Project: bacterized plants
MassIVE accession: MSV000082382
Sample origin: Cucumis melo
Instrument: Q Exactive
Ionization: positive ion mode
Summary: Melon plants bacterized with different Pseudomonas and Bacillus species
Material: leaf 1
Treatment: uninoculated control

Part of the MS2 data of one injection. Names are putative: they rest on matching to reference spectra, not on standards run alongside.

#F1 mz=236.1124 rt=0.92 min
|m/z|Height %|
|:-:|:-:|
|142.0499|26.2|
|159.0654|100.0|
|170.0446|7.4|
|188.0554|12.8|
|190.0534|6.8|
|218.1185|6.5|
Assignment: Ion formula C9H18NO6+; adduct and structure open. Likely class: Glycerolipids. Estimated probability 1.00.

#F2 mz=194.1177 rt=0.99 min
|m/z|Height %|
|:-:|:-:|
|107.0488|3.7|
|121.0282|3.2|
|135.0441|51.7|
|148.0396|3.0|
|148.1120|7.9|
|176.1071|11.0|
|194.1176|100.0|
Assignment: Fragments: 176.1071 C11H14NO+, 148.1120 C10H14N+, 135.0441 C8H7O2+, 121.0282 C7H5O2+, 107.0488 C7H7O+. Likely formula C11H15NO2 ([M+H]+, ion C11H16NO2+). Estimated probability 0.85.
Possible structures for C11H15NO2 [M+H]+ (probability): 0.14 2-phenyl-2-(propylamino)acetic acid, CCCNC(C(=O)O)c1ccccc1; 0.07 2-phenyl-2-(trimethylazaniumyl)acetate, C[N+](C)(C)C(C(=O)[O-])c1ccccc1; 0.79 not listed

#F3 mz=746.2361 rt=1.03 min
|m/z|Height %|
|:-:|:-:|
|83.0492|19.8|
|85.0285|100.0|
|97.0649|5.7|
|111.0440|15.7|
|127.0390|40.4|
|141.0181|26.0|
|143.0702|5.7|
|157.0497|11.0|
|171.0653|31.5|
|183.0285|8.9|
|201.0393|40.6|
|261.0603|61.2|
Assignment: Ion formula C28H44NO22+; adduct and structure open. Estimated probability 0.92.

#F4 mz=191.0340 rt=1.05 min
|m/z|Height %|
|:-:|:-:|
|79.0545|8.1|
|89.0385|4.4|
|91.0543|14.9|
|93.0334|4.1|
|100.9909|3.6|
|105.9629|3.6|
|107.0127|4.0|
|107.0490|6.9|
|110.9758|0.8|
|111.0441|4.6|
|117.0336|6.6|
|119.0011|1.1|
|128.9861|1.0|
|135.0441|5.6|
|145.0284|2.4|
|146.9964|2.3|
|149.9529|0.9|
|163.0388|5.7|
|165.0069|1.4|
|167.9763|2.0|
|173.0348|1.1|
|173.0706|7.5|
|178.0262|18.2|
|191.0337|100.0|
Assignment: Ion formula C10H7O4+; adduct and structure open. Estimated probability 1.00.

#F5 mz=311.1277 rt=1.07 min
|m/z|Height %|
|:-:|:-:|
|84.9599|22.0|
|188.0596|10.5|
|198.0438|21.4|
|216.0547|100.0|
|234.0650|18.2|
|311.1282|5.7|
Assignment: Unknown.

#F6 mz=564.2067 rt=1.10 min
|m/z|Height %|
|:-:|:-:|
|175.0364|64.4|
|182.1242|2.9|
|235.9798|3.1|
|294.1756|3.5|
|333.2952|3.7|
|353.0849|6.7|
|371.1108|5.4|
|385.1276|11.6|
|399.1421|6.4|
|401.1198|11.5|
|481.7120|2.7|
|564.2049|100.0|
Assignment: No annotation.

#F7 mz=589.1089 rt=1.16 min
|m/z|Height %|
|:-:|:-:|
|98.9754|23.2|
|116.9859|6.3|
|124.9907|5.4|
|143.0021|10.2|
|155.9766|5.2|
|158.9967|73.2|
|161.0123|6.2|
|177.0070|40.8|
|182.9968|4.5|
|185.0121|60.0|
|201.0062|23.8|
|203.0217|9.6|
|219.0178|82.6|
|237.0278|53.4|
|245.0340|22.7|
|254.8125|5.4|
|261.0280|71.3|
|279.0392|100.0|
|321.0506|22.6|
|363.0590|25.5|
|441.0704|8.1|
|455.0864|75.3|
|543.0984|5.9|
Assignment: Unassigned.

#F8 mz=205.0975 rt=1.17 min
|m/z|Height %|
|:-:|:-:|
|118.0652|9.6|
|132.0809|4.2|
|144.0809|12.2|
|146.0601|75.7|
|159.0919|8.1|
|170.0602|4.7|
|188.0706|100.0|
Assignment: Main product ions: 188.0706 C11H10NO2+, 146.0601 C9H8NO+, 144.0809 C10H10N+, 118.0652 C8H8N+. [M+H]+, C11H12N2O2, NC(Cc1c[nH]c2ccccc12)C(=O)O, Tryptophan [level 2] Could also be O=C(O)CNCc1c[nH]c2ccccc12. (Organoheterocyclic compounds / Indoles and derivatives)

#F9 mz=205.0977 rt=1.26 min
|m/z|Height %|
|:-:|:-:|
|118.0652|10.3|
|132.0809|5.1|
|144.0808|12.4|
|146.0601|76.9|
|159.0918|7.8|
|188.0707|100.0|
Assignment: [M+H]+, C11H12N2O2, NC(Cc1c[nH]c2ccccc12)C(=O)O, Tryptophan [level 2] The isomer O=C(O)CNCc1c[nH]c2ccccc12 fits about as well. (Indoles and derivatives)

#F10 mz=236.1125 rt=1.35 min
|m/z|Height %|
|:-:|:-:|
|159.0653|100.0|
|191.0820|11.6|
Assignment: C9H14O6, seen as [M+NH4]+; assigned to triacetin, CC(=O)OCC(COC(C)=O)OC(C)=O. Estimated probability 0.90.
Possible structures for C9H14O6 [M+NH4]+ (probability): 0.90 triacetin, CC(=O)OCC(COC(C)=O)OC(C)=O; 0.10 not listed

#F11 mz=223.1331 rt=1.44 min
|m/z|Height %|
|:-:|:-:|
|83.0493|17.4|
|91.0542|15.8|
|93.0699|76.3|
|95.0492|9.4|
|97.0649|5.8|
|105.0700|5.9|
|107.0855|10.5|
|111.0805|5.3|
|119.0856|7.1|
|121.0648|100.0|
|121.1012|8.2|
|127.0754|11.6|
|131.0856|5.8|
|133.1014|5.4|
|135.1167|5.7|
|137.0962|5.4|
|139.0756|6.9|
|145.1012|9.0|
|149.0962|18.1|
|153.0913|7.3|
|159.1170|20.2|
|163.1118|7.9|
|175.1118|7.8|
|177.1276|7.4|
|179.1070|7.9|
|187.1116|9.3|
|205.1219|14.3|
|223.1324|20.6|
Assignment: Level 3: related to the [M+H-H2O]+ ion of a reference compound, CC(=O)CCCCC(=O)CCCCC(=O)O, with +C (+12.0000 Da). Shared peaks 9, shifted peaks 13. That gives C13H19O3+. The formula is firmer than the structure.

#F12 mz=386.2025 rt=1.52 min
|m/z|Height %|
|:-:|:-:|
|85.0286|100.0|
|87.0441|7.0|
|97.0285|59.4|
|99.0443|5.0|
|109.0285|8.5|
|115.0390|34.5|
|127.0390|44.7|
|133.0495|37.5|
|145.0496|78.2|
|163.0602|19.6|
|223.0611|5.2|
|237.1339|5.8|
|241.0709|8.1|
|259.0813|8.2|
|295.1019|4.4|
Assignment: Fragment formulas: 145.0496 C6H9O4+, 127.0390 C6H7O3+, 97.0285 C5H5O2+, 85.0286 C4H5O2+. Likely formula C15H28O10 ([M+NH4]+, ion C15H32NO10+). Estimated probability 1.00.
Possible structures for C15H28O10 [M+NH4]+ (probability): 0.07 CCCCOC1OC(COC2OCC(O)C(O)C2O)C(O)C(O)C1O (in silico); 0.05 CCC(C)OC1OC(COC2OCC(O)C(O)C2O)C(O)C(O)C1O (in silico); 0.04 CC(C)COC1OC(COC2OCC(O)C(O)C2O)C(O)C(O)C1O (in silico); 0.84 not listed

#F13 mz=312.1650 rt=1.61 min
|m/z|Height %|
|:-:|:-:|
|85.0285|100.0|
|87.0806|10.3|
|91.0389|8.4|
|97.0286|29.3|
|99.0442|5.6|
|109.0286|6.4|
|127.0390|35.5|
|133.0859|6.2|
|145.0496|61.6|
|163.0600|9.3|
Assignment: Likely formula C12H22O8 ([M+NH4]+, ion C12H26NO8+). Estimated probability 1.00.

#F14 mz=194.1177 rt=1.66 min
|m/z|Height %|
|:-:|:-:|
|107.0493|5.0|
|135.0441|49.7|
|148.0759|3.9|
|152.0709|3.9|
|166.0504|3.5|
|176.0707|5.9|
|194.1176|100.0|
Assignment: Assigned ions: 148.0759 C9H10NO+, 135.0441 C8H7O2+, 107.0493 C7H7O+. Ion formula C11H16NO2+; adduct and structure open. Estimated probability 1.00.

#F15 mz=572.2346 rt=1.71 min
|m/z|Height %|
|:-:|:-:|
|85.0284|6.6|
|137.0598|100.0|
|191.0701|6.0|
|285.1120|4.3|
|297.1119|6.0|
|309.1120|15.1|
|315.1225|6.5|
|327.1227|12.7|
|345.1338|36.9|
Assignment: Likely formula C26H34O13 ([M+NH4]+, ion C26H38NO13+). Estimated probability 1.00.
Possible structures for C26H34O13 [M+NH4]+ (probability): 0.06 COc1cc(C2OCC(O)(Cc3ccc(OC4OC(CO)C(O)C(O)C4O)c(OC)c3)C2(O)CO)ccc1O; 0.04 COc1cc(CC2(O)COC(c3ccc(OC4OC(CO)C(O)C(O)C4O)c(OC)c3)C2(O)CO)ccc1O; 0.90 not listed

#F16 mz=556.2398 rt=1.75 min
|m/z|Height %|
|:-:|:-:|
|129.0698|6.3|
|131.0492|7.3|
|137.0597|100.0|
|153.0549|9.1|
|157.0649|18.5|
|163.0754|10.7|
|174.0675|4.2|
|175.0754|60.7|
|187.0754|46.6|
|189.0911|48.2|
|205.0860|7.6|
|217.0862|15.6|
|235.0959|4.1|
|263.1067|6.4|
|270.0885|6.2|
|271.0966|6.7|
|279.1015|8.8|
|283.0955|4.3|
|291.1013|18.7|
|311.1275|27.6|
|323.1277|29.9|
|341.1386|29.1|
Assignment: Level 2: C26H34O12 | [M+NH4]+ | COc1cc(C(O)C2COC(c3ccc(OC4OC(CO)C(O)C(O)C4O)c(OC)c3)C2CO)ccc1O A positional isomer or stereoisomer could give the same spectrum.

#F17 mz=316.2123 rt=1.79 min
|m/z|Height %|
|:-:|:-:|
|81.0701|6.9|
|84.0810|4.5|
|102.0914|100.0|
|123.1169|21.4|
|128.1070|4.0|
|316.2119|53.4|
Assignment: Fragment formulas: 123.1169 C9H15+, 102.0914 C5H12NO+, 84.0810 C5H10N+, 81.0701 C6H9+. Likely formula C16H29NO5 ([M+H]+, ion C16H30NO5+). Estimated probability 0.91.
Possible structures for C16H29NO5 [M+H]+ (probability): 0.11 COC(=O)CCC(=O)OCCN1C(C)(C)CC(O)CC1(C)C; 0.03 CC1(C)CC(OC(=O)CCCC(=O)O)CC(C)(C)N1CCO (in silico); 0.03 COC(=O)CCC(=O)OC1CC(C)(C)N(CCO)C(C)(C)C1 (in silico); 0.83 not listed

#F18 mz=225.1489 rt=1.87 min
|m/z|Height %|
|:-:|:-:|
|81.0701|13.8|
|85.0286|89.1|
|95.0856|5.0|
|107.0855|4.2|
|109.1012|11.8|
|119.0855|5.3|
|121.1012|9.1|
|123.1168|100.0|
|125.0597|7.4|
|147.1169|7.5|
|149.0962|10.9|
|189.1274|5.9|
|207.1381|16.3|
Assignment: Ion formula C13H21O3+; adduct and structure open. Estimated probability 1.00.

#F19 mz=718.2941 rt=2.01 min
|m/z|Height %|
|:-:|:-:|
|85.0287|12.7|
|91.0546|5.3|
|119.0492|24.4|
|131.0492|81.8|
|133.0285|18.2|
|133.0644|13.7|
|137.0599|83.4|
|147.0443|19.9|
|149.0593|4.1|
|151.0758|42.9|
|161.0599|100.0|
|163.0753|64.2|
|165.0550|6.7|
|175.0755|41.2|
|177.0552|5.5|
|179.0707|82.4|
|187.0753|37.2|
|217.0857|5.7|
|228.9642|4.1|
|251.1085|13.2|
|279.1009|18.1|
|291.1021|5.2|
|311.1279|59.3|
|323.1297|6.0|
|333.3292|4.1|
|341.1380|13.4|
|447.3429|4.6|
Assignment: Main product ions: 161.0599 C10H9O2+, 137.0599 C8H9O2+. Likely formula C32H44O17 ([M+NH4]+, ion C32H48NO17+). Estimated probability 0.98.
Possible structures for C32H44O17 [M+NH4]+ (probability): 0.14 COc1cc(C=CCOC2OC(CO)C(O)C(O)C2O)ccc1OC(CO)C(O)c1ccc(OC2OC(CO)C(O)C(O)C2O)c(OC)c1; 0.03 COc1cc(C=CCO)ccc1OC(CO)C(OC1OC(CO)C(O)C(O)C1O)c1ccc(OC2OC(CO)C(O)C(O)C2O)c(OC)c1 (in silico); 0.83 not listed

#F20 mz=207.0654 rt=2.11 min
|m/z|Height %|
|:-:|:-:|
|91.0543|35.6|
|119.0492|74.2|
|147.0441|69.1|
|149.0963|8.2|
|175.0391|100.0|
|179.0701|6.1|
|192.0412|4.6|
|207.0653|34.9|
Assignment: Ion formula C11H11O4+; adduct and structure open. Likely class: Cinnamic acids and derivatives. Estimated probability 1.00.

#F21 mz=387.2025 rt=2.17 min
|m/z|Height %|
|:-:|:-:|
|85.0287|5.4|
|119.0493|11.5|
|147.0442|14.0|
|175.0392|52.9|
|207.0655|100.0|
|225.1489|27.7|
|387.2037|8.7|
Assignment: Fragment formulas: 207.0655 C11H11O4+, 175.0392 C10H7O3+. Likely formula C19H30O8 ([M+H]+, ion C19H31O8+). Estimated probability 0.94.
Possible structures for C19H30O8 [M+H]+ (probability): 0.10 CC1=CC(=O)CC(C)(C)C1=CC(O)C(C)OC1OC(CO)C(O)C(O)C1O; 0.90 not listed

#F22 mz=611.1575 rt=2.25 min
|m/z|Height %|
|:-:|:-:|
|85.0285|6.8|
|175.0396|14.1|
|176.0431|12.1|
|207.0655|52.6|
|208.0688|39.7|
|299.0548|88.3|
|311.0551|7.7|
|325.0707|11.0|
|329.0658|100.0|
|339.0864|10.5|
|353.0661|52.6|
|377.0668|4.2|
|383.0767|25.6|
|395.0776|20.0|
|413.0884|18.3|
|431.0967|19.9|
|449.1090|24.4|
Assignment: Ion formula C27H31O16+; adduct and structure open. Likely class: Flavonoids. Estimated probability 1.00.
